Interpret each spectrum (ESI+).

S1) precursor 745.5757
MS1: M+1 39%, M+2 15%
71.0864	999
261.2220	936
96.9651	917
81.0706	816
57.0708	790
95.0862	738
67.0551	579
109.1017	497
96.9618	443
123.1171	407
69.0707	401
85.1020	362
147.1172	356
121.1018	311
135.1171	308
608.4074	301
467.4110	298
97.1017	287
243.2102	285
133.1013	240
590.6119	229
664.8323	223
Tentative composition C44H82KO6+. Retention 1009 s. Energy setting: 27.5.
Peak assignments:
  467.4110: C29H55O4+
  261.2220: C18H29O+
  147.1172: C11H15+
  133.1013: C10H13+
  109.1017: C8H13+
  97.1017: C7H13+
  95.0862: C7H11+
  85.1020: C6H13+
  81.0706: C6H9+
  71.0864: C5H11+
  69.0707: C5H9+
  67.0551: C5H7+
  57.0708: C4H9+

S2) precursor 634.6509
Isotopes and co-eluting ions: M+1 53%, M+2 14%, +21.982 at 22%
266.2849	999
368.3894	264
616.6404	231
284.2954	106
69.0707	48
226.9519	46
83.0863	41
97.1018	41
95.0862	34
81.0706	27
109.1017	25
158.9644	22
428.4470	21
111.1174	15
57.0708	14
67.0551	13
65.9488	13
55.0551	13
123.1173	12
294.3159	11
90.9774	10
Composition C42H84NO2+; not identified further. Confidence 1.00. Retention 994 s. Energy setting: 27.5.
Peak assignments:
  616.6404: C42H82NO+ (loss of H2O)
  368.3894: C24H50NO+
  284.2954: C18H38NO+
  266.2849: C18H36N+
  97.1018: C7H13+
  83.0863: C6H11+
  69.0707: C5H9+

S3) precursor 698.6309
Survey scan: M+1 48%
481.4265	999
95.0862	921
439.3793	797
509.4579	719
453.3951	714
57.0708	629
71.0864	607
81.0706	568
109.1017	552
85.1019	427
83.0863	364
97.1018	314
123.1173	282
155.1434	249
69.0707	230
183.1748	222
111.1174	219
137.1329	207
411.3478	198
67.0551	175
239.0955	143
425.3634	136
[M+NH4]+ of TG 39:0, C42H80O6 (rule-based lipid annotation). Retention 992 s. Energy setting: 27.5.
Peak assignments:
  509.4579: C32H61O4+
  481.4265: C30H57O4+
  453.3951: C28H53O4+
  439.3793: C27H51O4+
  425.3634: C26H49O4+
  411.3478: C25H47O4+
  183.1748: C12H23O+
  155.1434: C10H19O+
  111.1174: C8H15+
  109.1017: C8H13+
  97.1018: C7H13+
  95.0862: C7H11+
  85.1019: C6H13+
  83.0863: C6H11+
  81.0706: C6H9+
  71.0864: C5H11+
  69.0707: C5H9+
  67.0551: C5H7+
  57.0708: C4H9+

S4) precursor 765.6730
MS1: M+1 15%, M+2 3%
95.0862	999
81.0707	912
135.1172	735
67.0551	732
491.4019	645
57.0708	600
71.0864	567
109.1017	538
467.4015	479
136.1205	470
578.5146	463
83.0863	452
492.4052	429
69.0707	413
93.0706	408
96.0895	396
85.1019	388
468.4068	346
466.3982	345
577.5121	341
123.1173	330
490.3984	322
Composition C46H89N2O6+; not identified further. Another ion of the same compound would help confirm this. Confidence 0.92. Retention 997 s. Energy setting: 27.5.
Peak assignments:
  468.4068: C28H54NO4+
  109.1017: C8H13+
  95.0862: C7H11+
  93.0706: C7H9+
  85.1019: C6H13+
  83.0863: C6H11+
  81.0707: C6H9+
  71.0864: C5H11+
  69.0707: C5H9+
  67.0551: C5H7+
  57.0708: C4H9+

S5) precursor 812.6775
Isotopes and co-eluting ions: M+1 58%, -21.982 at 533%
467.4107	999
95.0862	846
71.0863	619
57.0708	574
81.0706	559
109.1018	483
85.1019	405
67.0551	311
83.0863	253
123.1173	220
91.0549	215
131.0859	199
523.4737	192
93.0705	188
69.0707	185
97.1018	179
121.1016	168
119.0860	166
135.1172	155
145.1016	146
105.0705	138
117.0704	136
C51H90NO6+; most likely C51H86O6 as [M+NH4]+. No structure assigned. Confidence 0.99. Retention 998 s. Energy setting: 27.5.
Peak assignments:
  523.4737: C33H63O4+
  467.4107: C29H55O4+
  145.1016: C11H13+
  131.0859: C10H11+
  119.0860: C9H11+
  117.0704: C9H9+
  109.1018: C8H13+
  105.0705: C8H9+
  97.1018: C7H13+
  95.0862: C7H11+
  93.0705: C7H9+
  91.0549: C7H7+
  85.1019: C6H13+
  83.0863: C6H11+
  81.0706: C6H9+
  71.0863: C5H11+
  69.0707: C5H9+
  67.0551: C5H7+
  57.0708: C4H9+

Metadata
Source: Homo sapiens
Instrument: Thermo Q Exactive Orbitrap
Run details: material: adipose tissue; extract: hexane phase (neutral lipids); clinical group: healthy; chromatography: Reversed phase; Thermo Accucore C18 (150 x 2.1mm,2.6um); extraction phase: HEX; sample source: Abdominal WAT
Title: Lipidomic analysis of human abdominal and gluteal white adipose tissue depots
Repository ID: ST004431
